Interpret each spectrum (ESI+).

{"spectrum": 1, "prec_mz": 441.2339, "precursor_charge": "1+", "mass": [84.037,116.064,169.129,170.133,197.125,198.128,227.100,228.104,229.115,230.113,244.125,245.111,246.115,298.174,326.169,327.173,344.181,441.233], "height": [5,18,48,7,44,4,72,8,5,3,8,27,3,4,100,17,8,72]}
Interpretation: Ion C20H33N4O7+, likely [M+H]+ of C20H32N4O7; structure open. (p = 0.99). RT = 58 s.
Structure candidates for C20H32N4O7 [M+H]+, most likely first: CC(C)C(NC(=O)C1CCCN1)C(=O)NC(CCC(=O)O)C(=O)N1CCCC1C(=O)O (in silico) 15% | none of these 85%

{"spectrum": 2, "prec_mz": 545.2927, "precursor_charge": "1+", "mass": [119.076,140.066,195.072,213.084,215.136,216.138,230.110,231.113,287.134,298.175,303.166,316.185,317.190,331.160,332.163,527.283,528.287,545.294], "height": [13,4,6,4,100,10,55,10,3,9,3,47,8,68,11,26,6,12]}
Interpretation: Ion C23H41N6O9+, likely [M+H]+ of C23H40N6O9; structure open. Class: Carboxylic acids and derivatives. (p = 0.98). RT = 61 s.
Structure candidates for C23H40N6O9 [M+H]+, most likely first: CC(C)C(NC(=O)C1CCCN1C(=O)C(NC(=O)C(CCC(N)=O)NC(=O)C(N)C(C)O)C(C)O)C(=O)O (in silico) 22% | none of these 78%

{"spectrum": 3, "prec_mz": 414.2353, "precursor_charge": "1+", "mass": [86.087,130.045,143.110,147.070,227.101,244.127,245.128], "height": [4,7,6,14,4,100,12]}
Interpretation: Ion C18H32N5O6+, likely [M+H]+ of C18H31N5O6; structure open. (p = 0.98). RT = 64 s.
Structure candidates for C18H31N5O6 [M+H]+, most likely first: CC(N)C(=O)NC(C(=O)N1CCCC1C(=O)NC(CCC(N)=O)C(=O)O)C(C)C (in silico) 6% | CCC(C)C(NC(=O)CN)C(=O)N1CCCC1C(=O)NC(CCC(N)=O)C(=O)O (in silico) 6% | CC(C)CC(NC(=O)CN)C(=O)N1CCCC1C(=O)NC(CCC(N)=O)C(=O)O (in silico) 4% | none of these 84%

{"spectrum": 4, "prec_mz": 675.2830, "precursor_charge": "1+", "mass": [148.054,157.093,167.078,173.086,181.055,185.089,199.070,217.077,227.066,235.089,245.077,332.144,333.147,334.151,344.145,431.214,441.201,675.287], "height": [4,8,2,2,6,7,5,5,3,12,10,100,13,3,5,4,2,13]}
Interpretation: Ion C27H43N6O14+, likely [M+H]+ of C27H42N6O14; structure open. (p = 0.97). RT = 67 s

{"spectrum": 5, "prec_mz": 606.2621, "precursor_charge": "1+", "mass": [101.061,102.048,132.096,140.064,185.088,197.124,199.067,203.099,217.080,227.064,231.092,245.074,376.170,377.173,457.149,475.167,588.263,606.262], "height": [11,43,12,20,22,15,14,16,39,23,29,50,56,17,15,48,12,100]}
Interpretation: Ion C24H40N5O13+, likely [M+H]+ of C24H39N5O13; structure open. (p = 0.91). RT = 86 s

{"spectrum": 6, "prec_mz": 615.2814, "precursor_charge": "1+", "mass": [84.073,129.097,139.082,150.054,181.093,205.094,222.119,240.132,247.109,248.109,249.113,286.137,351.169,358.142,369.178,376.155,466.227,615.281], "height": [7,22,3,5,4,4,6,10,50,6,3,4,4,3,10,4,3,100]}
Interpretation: Ion C26H43N6O9S+, likely [M+H]+ of C26H42N6O9S; structure open. (p = 0.92). RT = 93 s.
Structure candidates for C26H42N6O9S [M+H]+, most likely first: CSCCC(NC(=O)C1CCCN1C(=O)C(CCC(=O)O)NC(=O)C(CCCCN)NC(=O)C1CCC(=O)N1)C(=O)O (in silico) 23% | none of these 77%

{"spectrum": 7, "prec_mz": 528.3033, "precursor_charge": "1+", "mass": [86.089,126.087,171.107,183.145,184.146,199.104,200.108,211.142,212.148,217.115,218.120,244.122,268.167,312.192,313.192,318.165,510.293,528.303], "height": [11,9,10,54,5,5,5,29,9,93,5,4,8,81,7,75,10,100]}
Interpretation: Ion C24H42N5O8+, likely [M+H]+ of C24H41N5O8; structure open. Class: Polypeptides. (p = 0.95). RT = 105 s.
Structure candidates for C24H41N5O8 [M+H]+, most likely first: CC(C)CC(NC(=O)C1CCCN1)C(=O)NC(C(=O)N1CCCC1C(=O)NC(C(=O)O)C(C)O)C(C)O (in silico) 13% | CCC(C)C(NC(=O)C1CCCN1)C(=O)NC(C(=O)N1CCCC1C(=O)NC(C(=O)O)C(C)O)C(C)O (in silico) 5% | none of these 82%

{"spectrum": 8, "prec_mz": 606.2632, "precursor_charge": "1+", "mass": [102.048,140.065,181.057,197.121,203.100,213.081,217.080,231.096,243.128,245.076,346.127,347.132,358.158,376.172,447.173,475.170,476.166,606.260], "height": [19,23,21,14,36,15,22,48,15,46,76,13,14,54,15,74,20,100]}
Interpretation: Ion C24H40N5O13+, likely [M+H]+ of C24H39N5O13; structure open. (p = 0.95). RT = 111 s

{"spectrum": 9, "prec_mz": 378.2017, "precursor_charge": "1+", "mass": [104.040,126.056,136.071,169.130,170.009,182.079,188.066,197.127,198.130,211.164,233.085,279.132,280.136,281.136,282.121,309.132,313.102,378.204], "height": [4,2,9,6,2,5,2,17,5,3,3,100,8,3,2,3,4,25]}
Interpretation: Ion C19H28N3O5+, likely [M+H]+ of C19H27N3O5; structure open. (p = 0.94). RT = 113 s.
Structure candidates for C19H27N3O5 [M+H]+, most likely first: Val-Pro-Tyr, CC(C)C(N)C(=O)N1CCCC1C(=O)NC(Cc1ccc(O)cc1)C(=O)O 51% | none of these 49%

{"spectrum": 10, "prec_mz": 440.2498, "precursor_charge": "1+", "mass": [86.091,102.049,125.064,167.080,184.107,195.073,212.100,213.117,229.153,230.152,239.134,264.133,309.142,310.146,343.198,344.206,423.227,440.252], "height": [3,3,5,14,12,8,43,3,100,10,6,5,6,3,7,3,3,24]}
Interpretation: Ion C20H34N5O6+, likely [M+H]+ of C20H33N5O6; structure open. (p = 0.97). RT = 115 s.
Structure candidates for C20H33N5O6 [M+H]+, most likely first: CC(C)CC(NC(=O)C1CCCN1C(=O)C(CC(N)=O)NC(=O)C1CCCN1)C(=O)O (in silico) 9% | CCC(C)C(NC(=O)C1CCCN1C(=O)C(CC(N)=O)NC(=O)C1CCCN1)C(=O)O (in silico) 6% | none of these 85%

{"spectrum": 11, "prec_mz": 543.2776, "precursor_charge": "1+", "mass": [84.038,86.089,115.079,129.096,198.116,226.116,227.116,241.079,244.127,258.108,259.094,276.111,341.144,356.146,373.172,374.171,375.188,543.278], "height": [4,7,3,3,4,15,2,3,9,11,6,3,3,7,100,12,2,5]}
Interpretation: Ion C23H39N6O9+, likely [M+H]+ of C23H38N6O9; structure open. (p = 0.94). RT = 121 s.
Structure candidates for C23H38N6O9 [M+H]+, most likely first: CCC(C)C(NC(=O)CN)C(=O)N1CCCC1C(=O)NC(CCC(N)=O)C(=O)NC(CCC(=O)O)C(=O)O (in silico) 12% | CC(C)CC(NC(=O)CN)C(=O)N1CCCC1C(=O)NC(CCC(N)=O)C(=O)NC(CCC(=O)O)C(=O)O (in silico) 9% | none of these 79%

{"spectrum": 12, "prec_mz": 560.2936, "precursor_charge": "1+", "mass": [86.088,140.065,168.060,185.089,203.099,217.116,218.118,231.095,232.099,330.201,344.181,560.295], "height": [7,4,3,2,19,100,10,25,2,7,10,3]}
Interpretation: Ion C24H42N5O10+, likely [M+H]+ of C24H41N5O10; structure open. (p = 0.99). RT = 137 s.
Structure candidates for C24H41N5O10 [M+H]+, most likely first: CCC(C)C(NC(=O)C(CCC(=O)O)NC(=O)C(N)C(C)O)C(=O)N1CCCC1C(=O)NC(C(=O)O)C(C)O (in silico) 12% | CC(C)CC(NC(=O)C(CCC(=O)O)NC(=O)C(N)C(C)O)C(=O)N1CCCC1C(=O)NC(C(=O)O)C(C)O (in silico) 7% | none of these 81%

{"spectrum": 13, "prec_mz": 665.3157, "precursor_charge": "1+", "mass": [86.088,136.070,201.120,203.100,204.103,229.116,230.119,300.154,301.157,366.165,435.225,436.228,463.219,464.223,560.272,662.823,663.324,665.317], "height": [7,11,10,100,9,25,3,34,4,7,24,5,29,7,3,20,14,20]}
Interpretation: Ion C30H45N6O11+, likely [M+H]+ of C30H44N6O11; structure open. (p = 0.93). RT = 139 s

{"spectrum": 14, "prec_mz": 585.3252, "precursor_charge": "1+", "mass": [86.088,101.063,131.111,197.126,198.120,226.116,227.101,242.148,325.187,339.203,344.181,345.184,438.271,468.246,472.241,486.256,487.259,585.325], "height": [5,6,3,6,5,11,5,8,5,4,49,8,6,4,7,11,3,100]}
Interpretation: Ion C26H45N6O9+, likely [M+H]+ of C26H44N6O9; structure open. (p = 0.94). RT = 142 s

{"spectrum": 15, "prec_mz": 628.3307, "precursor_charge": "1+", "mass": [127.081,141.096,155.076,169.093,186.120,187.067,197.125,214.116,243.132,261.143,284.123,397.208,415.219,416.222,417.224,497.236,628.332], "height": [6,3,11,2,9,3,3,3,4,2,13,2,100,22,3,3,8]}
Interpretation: Ion C27H46N7O10+, likely [M+H]+ of C27H45N7O10; structure open. (p = 0.98). RT = 144 s.
Structure candidates for C27H45N7O10 [M+H]+, most likely first: CCC(C)C(NC(=O)C(CCC(=O)O)NC(=O)CNC(=O)C1CCCN1C(=O)C(NC(=O)C(N)CC(N)=O)C(C)C)C(=O)O (in silico) 8% | CC(C)CC(NC(=O)C(CCC(=O)O)NC(=O)CNC(=O)C1CCCN1C(=O)C(NC(=O)C(N)CC(N)=O)C(C)C)C(=O)O (in silico) 3% | none of these 89%

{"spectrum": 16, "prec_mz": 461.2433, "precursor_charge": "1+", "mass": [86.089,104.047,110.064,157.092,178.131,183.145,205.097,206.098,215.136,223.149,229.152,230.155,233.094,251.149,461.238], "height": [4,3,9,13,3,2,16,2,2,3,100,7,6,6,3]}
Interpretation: The ion is C20H37N4O6S+. (p = 0.99). RT = 149 s

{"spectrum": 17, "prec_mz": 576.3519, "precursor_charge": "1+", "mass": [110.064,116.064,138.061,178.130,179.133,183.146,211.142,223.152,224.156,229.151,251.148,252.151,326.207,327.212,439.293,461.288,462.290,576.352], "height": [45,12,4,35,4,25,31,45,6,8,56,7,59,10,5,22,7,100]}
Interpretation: Ion C28H46N7O6+, likely [M+H]+ of C28H45N7O6; structure open. Class: Polypeptides. (p = 0.96). RT = 150 s.
Structure candidates for C28H45N7O6 [M+H]+, most likely first: CC(C)CC(NC(=O)C1CCCN1C(=O)C(CC(C)C)NC(=O)C(N)Cc1cnc[nH]1)C(=O)N1CCCC1C(=O)O 13% | CCC(C)C(NC(=O)C1CCCN1C(=O)C(NC(=O)C(N)Cc1cnc[nH]1)C(C)CC)C(=O)N1CCCC1C(=O)O (in silico) 4% | CCC(C)C(NC(=O)C(N)Cc1cnc[nH]1)C(=O)N1CCCC1C(=O)NC(CC(C)C)C(=O)N1CCCC1C(=O)O (in silico) 3% | none of these 80%

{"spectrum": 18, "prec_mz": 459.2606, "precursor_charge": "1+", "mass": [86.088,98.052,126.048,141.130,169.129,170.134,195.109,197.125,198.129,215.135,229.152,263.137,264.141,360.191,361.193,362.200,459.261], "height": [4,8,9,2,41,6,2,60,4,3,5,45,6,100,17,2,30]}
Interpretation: Ion C24H35N4O5+, likely [M+H]+ of C24H34N4O5; structure open. (p = 0.97). RT = 153 s.
Structure candidates for C24H34N4O5 [M+H]+, most likely first: CC(C)C(N)C(=O)N1CCCC1C(=O)N1CCCC1C(=O)NC(Cc1ccccc1)C(=O)O (in silico) 23% | none of these 77%

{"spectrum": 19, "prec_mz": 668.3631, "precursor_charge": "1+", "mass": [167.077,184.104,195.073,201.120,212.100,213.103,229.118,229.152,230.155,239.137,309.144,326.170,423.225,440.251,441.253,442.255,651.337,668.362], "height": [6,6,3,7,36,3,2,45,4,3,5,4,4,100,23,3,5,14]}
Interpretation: Ion C30H50N7O10+, likely [M+H]+ of C30H49N7O10; structure open. (p = 0.98). RT = 153 s

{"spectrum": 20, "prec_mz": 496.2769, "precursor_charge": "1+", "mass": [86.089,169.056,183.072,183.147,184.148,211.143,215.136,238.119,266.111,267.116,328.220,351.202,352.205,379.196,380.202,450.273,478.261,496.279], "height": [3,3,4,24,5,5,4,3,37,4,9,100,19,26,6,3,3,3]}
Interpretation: Ion C23H38N5O7+, likely [M+H]+ of C23H37N5O7; structure open. (p = 0.97). RT = 155 s.
Structure candidates for C23H37N5O7 [M+H]+, most likely first: CCC(C)C(NC(=O)C1CCCN1C(=O)CNC(=O)C1CCC(=O)N1)C(=O)NC(C(=O)O)C(C)C (in silico) 15% | CC(C)CC(NC(=O)C1CCCN1C(=O)CNC(=O)C1CCC(=O)N1)C(=O)NC(C(=O)O)C(C)C (in silico) 4% | none of these 81%

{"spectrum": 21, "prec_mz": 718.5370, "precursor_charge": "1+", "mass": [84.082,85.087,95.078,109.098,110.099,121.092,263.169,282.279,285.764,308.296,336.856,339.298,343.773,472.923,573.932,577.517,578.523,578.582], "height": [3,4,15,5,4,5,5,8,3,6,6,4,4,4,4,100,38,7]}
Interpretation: [M+H]+ of PE 34:1, C39H76NO8P (rule-based lipid annotation). RT = 506 s

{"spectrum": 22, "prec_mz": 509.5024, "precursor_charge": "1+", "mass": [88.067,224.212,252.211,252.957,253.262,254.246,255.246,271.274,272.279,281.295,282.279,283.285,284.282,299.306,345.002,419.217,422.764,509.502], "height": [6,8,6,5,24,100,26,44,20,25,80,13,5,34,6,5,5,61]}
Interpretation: Ion C32H65N2O2+, likely [M+H]+ of C32H64N2O2; structure open. (p = 0.91). RT = 557 s.
Structure candidates for C32H64N2O2 [M+H]+, most likely first: N-[2-(tetradecanoylamino)ethyl]hexadecanamide, CCCCCCCCCCCCCCCC(=O)NCCNC(=O)CCCCCCCCCCCCC 50% | none of these 50%

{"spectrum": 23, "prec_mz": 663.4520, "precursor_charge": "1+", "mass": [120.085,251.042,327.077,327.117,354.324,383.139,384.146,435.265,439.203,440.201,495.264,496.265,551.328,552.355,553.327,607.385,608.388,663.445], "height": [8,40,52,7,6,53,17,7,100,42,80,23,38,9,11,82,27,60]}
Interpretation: Formula C42H63O4P, ion [M+H]+. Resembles Tris(2,4-di-tert-butylphenyl)phosphate (CC(C)(C)c1ccc(OP(=O)(Oc2ccc(C(C)(C)C)cc2C(C)(C)C)Oc2ccc(C(C)(C)C)cc2C(C)(C)C)c(C(C)(C)C)c1) but not peak for peak; possibly an isomer. RT = 573 s

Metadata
Organism listed for the study: Homo sapiens
Mass spectrometer: maXis
Study design: Culture supernatant extracts of human microbiome project bacterial isolates were profiled by LC-MS. Isolates were grown aerobically or anaerobically in different media (BHI, RCM, TSB), with blanks and QC included.
Material: culture supernatant
Medium: tryptic soy broth
Strain: Escherichia coli MS 145-7
Setting: aerobic
Extract: SPE, 100% methanol elution
Method: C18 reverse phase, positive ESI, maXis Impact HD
Title: HMP cultures full set
Repository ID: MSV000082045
